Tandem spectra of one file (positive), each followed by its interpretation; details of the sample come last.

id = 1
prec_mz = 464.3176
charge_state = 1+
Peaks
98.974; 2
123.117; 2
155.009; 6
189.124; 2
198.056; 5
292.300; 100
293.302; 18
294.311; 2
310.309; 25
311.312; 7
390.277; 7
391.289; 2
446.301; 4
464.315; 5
LPE O-18:2, C23H46NO6P, [M+H]+ (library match). Belongs to ether lysophosphatidylethanolamine. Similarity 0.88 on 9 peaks. Elutes at 7.8 min.
Peak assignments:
  464.315 C23H47NO6P+ precursor
  446.301 C23H45NO5P+ (H2O lost)
  310.309 C20H40NO+
  155.009 C3H8O5P+

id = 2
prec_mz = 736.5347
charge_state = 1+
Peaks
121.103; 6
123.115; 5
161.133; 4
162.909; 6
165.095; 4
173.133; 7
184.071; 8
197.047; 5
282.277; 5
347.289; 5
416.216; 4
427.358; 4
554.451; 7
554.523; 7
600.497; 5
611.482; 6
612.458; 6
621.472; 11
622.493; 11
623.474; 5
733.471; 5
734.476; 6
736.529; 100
ether phosphatidylcholine; PC O-34:6; C42H74NO7P; [M+H]+. Elutes at 14.1 min.
Peak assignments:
  736.529 C42H75NO7P+ precursor
  623.474 C37H68O5P+
  622.493 C37H69NO4P+
  600.497 C38H66NO4+
  554.451 C29H65NO6P+
  416.216 C20H35NO6P+
  282.277 C18H36NO+
  197.047 C12H7NO2+•
  184.071 C9H12O4+•
  123.115 C9H15+

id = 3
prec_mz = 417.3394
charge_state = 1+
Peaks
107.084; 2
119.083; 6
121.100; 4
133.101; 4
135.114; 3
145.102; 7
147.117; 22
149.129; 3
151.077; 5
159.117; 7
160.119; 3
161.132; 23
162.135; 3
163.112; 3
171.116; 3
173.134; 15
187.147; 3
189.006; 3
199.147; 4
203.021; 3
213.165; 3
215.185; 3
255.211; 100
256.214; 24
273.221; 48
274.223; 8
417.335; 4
[M+H]+ of C27H44O3: Tigogenin, CC1CCC2(OC1)OC1CC3C4CCC5CC(O)CCC5(C)C4CCC3(C)C1C2C, or an isomer much like it. Likely class: Prenol lipids. Elutes at 12.1 min.
Peak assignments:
  417.335 C27H45O3+ precursor
  273.221 C19H29O+
  255.211 C19H27+
  161.132 C12H17+
  159.117 C12H15+
  147.117 C11H15+
Structure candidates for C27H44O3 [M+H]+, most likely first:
  Tigogenin, CC1CCC2(OC1)OC1CC3C4CCC5CC(O)CCC5(C)C4CCC3(C)C1C2C 37%
  CC1CCC2(OC1)OC1CC3C4CCC5CCC(O)CC5(C)C4CCC3(C)C1C2C 9%
  CC1=C(CCC(C)CO)OC2CC3C4CCC5CC(O)CCC5(C)C4CCC3(C)C12 3%
  something else 51%

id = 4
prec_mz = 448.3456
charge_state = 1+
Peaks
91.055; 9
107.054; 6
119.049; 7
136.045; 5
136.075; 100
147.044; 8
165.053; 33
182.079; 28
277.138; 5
Level 2: C27H45NO4 | [M+H]+ | CCCCCCCCCCCCCCCCCC(=O)NC(Cc1ccc(O)cc1)C(=O)O The spectrum does not place double bonds or branches. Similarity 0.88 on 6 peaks. Elutes at 11.0 min.
Peak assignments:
  165.053 C9H9O3+
  147.044 C9H7O2+
  136.075 C8H10NO+
  119.049 C8H7O+

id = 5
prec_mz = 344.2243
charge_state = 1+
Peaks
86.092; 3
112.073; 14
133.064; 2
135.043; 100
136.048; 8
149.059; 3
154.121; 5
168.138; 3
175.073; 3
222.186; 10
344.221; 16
The ion is C21H30NO3+. Likely class: Benzodioxoles. Elutes at 7.9 min.
Peak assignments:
  344.221 C21H30NO3+ precursor
  154.121 C9H16NO+
  135.043 C8H7O2+

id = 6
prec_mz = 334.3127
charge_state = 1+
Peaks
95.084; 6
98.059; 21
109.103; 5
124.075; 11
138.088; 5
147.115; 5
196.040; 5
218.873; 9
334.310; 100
The ion is C22H40NO+. Likely class: Pyrrolidines. Elutes at 13.4 min.
Peak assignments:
  334.310 C22H40NO+ precursor
  147.115 C11H15+
  124.075 C7H10NO+
  98.059 C5H8NO+

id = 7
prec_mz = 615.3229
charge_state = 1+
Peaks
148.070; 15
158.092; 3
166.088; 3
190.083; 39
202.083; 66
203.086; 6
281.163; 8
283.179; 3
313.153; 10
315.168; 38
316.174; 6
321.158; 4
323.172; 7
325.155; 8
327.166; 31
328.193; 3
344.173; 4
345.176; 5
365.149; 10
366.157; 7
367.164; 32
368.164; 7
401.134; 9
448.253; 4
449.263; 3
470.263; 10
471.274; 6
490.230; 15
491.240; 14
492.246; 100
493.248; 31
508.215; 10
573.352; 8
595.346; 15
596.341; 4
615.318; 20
C33H44N4NaO6+; most likely C33H44N4O6 as [M+Na]+. No structure assigned. Elutes at 3.0 min.
Peak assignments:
  615.318 C33H44N4NaO6+ precursor
  448.253 C25H35N3NaO3+
  401.134 C23H22NaO5+
  368.164 C25H22NO2+
  323.172 C18H24N2NaO2+
  315.168 C18H23N2O3+
  313.153 C18H21N2O3+
  281.163 C18H21N2O+
  202.083 C10H13NNaO2+
  190.083 C9H13NNaO2+
  148.070 C4H10N3O3+
Structure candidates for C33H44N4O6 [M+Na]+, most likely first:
  Urobilinogen, CCC1=C(C)C(Cc2[nH]c(Cc3[nH]c(CC4NC(=O)C(C)=C4CC)c(C)c3CCC(=O)O)c(CCC(=O)O)c2C)NC1=O 52%
  CCC1=C(C)C(Cc2[nH]c(Cc3[nH]c(CC4NC(=O)C(CC)=C4C)c(C)c3CCC(=O)O)c(CCC(=O)O)c2C)NC1=O 7%
  something else 41%

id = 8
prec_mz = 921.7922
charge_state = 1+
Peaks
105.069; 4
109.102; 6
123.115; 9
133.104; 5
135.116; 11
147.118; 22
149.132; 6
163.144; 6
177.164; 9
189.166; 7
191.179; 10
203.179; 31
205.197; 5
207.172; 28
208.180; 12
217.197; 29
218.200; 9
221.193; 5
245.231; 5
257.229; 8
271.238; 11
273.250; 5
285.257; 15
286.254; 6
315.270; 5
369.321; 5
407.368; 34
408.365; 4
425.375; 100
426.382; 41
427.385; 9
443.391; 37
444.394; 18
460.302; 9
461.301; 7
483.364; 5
The ion is C60H105O6+. Elutes at 10.4 min.
Peak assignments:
  483.364 C28H51O6+
  461.301 C31H41O3+
  426.382 C30H50O+•
  425.375 C30H49O+
  285.257 C21H33+
  203.179 C15H23+
  191.179 C14H23+
  149.132 C11H17+
  135.116 C10H15+
  123.115 C9H15+
  105.069 C8H9+

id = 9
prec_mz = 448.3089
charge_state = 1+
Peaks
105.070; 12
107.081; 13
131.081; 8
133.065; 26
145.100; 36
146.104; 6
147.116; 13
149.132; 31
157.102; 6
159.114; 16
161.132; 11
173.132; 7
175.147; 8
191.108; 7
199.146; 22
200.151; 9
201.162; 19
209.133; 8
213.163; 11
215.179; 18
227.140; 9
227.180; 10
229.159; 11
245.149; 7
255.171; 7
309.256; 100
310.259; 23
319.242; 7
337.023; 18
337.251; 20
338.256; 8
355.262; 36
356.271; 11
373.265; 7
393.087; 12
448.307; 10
The ion is C26H42NO5+. Likely class: Steroids and steroid derivatives. Elutes at 4.5 min.
Peak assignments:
  448.307 C26H42NO5+ precursor
  356.271 C24H36O2+•
  355.262 C24H35O2+ (C2H7NO3 lost)
  337.251 C24H33O+
  309.256 C23H33+
  215.179 C16H23+
  213.163 C16H21+
  175.147 C13H19+
  173.132 C13H17+
  161.132 C12H17+
  149.132 C11H17+
  147.116 C11H15+
  145.100 C11H13+
  105.070 C8H9+

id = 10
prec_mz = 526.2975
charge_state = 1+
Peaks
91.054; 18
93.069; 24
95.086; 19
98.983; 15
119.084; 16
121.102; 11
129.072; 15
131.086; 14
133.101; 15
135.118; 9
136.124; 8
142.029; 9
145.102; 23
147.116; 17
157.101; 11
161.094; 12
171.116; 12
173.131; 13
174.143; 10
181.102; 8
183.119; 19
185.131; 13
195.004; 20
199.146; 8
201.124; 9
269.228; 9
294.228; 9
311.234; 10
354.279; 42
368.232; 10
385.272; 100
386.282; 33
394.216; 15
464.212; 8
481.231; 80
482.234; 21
Level 3: LPE 22:6 | C27H44NO7P | [M+H]+. Elutes at 6.6 min.
Peak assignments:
  481.231 C25H38O7P+ (C2H7N lost)
  386.282 C21H41NO3P+
  385.272 C25H37O3+
  368.232 C20H35NO3P+
  195.004 C5H8O6P+
  173.131 C13H17+
  171.116 C13H15+
  161.094 C11H13O+
  157.101 C12H13+
  147.116 C11H15+
  133.101 C10H13+
  93.069 C7H9+
  91.054 C7H7+

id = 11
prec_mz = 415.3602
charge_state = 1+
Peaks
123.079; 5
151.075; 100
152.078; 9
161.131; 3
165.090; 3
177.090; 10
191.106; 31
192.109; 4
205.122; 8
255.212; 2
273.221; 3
Ion formula probably C28H47O2+. Likely class: Prenol lipids. Elutes at 12.3 min.
Peak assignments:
  205.122 C13H17O2+
  191.106 C12H15O2+
  177.090 C11H13O2+
  151.075 C9H11O2+
  123.079 C8H11O+

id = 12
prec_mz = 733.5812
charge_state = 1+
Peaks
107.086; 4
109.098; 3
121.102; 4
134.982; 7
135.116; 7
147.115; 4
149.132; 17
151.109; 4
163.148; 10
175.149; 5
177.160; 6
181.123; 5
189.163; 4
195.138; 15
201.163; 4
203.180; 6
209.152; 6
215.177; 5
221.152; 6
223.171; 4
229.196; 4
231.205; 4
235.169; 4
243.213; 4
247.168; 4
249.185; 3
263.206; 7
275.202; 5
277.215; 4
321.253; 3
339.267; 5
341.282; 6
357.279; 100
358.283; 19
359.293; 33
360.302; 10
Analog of *OC1CCC2(C)C(C1)CC(O)C1C2CCC2(C)C(C(C)CCC(=O)O)CCC12 with * = one 22:6 acyl chain; mass difference +30.0470, +C2H6. That gives C48H76O5 ([M+H]+). The scaffold is a hypothesis. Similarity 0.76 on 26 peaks. Elutes at 15.2 min.
Peak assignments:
  360.302 C24H40O2+•
  359.293 C24H39O2+
  357.279 C24H37O2+
  339.267 C24H35O+
  277.215 C18H29O2+
  249.185 C16H25O2+
  247.168 C16H23O2+
  221.152 C14H21O2+
  201.163 C15H21+
  195.138 C12H19O2+
  189.163 C14H21+
  163.148 C12H19+
  149.132 C11H17+

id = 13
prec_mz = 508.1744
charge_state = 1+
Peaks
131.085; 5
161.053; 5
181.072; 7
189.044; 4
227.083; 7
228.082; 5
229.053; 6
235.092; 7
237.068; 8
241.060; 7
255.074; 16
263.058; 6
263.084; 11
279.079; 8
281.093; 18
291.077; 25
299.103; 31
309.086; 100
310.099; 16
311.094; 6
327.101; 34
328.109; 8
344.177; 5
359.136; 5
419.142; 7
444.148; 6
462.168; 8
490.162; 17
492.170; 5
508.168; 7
C26H26N3O8+; most likely C26H25N3O8 as [M+H]+. No structure assigned. Elutes at 3.0 min.
Peak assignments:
  508.168 C26H26N3O8+ precursor
  419.142 C20H23N2O8+ (C6H3N lost)
  359.136 C22H19N2O3+
  327.101 C22H15O3+
  310.099 C22H14O2+•
  309.086 C17H13N2O4+
  299.103 C19H13N3O+•
  281.093 C19H11N3+•
  279.079 C21H11O+
  263.084 C21H11+
  255.074 C14H11N2O3+
  241.060 C13H9N2O3+
  235.092 C8H15N2O6+
  228.082 C5H14N3O7+
  131.085 C10H11+

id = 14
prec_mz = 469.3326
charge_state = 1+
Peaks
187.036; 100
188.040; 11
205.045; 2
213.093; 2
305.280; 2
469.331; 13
The ion is C28H46NaO4+. Another ion of the same compound would help confirm this. Elutes at 11.6 min.
Peak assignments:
  469.331 C28H46NaO4+ precursor
  187.036 C9H8NaO3+

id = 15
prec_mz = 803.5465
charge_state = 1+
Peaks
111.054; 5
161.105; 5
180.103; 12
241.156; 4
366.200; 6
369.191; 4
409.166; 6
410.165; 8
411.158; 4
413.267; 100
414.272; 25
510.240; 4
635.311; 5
The ion is C48H76NaO8+. Elutes at 5.0 min.
Peak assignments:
  413.267 C26H37O4+

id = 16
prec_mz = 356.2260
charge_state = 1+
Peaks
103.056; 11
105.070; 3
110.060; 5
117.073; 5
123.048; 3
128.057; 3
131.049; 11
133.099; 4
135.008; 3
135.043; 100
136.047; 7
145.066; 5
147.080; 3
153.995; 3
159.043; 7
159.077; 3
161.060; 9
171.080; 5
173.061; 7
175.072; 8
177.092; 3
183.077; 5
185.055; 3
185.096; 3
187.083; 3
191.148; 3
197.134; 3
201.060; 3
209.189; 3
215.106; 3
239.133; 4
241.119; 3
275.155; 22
The ion is C22H30NO3+. Elutes at 8.0 min.
Peak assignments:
  171.080 C12H11O+
  159.043 C10H7O2+
  135.043 C8H7O2+
  131.049 C9H7O+
  110.060 C6H8NO+

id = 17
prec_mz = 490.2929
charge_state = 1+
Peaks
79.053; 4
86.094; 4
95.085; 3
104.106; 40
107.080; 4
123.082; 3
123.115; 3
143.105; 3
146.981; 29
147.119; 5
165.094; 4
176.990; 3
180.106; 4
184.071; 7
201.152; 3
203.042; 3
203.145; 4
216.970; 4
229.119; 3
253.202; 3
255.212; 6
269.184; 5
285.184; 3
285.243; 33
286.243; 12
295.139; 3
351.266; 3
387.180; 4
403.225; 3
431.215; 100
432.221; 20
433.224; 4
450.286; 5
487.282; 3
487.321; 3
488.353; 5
Tentative: LPC 14:0 (C22H46NO7P, [M+Na]+). (lysophosphatidylcholine). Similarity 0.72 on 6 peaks. Elutes at 5.8 min.
Peak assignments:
  431.215 C19H37NaO7P+ (C3H9N lost)
  285.243 C20H31N+•
  146.981 C2H5NaO4P+
  104.106 C5H14NO+

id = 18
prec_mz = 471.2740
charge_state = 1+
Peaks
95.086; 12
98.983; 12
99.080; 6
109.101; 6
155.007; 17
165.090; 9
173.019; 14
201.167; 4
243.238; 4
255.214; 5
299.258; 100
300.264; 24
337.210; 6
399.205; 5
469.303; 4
Lipid LPG 15:0 (C21H43O9P, [M+H]+); chains and positions are not fixed. Elutes at 6.3 min.
Peak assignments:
  299.258 C18H35O3+
  165.090 C10H13O2+
  109.101 C8H13+
  99.080 C6H11O+
  98.983 H4O4P+

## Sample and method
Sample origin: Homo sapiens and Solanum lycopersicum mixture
Acquired on: maXis
Study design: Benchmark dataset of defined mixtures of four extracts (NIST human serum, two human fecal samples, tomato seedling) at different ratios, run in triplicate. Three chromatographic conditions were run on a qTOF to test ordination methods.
Run details: serum percent: 50; extract: 70/30 methanol/water, SPE Oasis HLB; material: mixture of human serum (NIST SRM 1950), human fecal extracts and tomato seedling extract
Title: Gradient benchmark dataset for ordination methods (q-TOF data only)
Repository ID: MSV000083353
